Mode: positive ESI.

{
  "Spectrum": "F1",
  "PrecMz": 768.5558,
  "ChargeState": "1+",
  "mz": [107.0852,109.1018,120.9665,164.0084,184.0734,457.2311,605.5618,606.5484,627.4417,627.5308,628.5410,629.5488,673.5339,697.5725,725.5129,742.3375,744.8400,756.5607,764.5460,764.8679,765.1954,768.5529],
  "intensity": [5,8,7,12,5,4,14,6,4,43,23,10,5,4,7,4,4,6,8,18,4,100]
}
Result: Ion formula C43H79NO8P+; adduct and structure open. Likely class: Glycerophospholipids. Estimated probability 0.96. tR 13.9 min.
Peak assignments: 107.0852 C8H11+ | 109.1018 C8H13+ | 184.0734 C5H15NO4P+ | 606.5484 C38H72NO4+ | 627.4417 C35H64O7P+ | 673.5339 C42H74O4P+ loss of CH5NO4 | 725.5129 C41H74O8P+ loss of C2H5N | 768.5529 C43H79NO8P+ precursor

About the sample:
Species: Mus musculus
Acquired on: Bruker impact HD (Q-TOF)
Preparation in this study: Untargeted LC-MS/MS on a Bruker impact HD Q-TOF of extracts from maternal and fetal tissues, serum, urine, feces and cecal content.
Time: embryonic day 17.5
Material: fetal brain
Study: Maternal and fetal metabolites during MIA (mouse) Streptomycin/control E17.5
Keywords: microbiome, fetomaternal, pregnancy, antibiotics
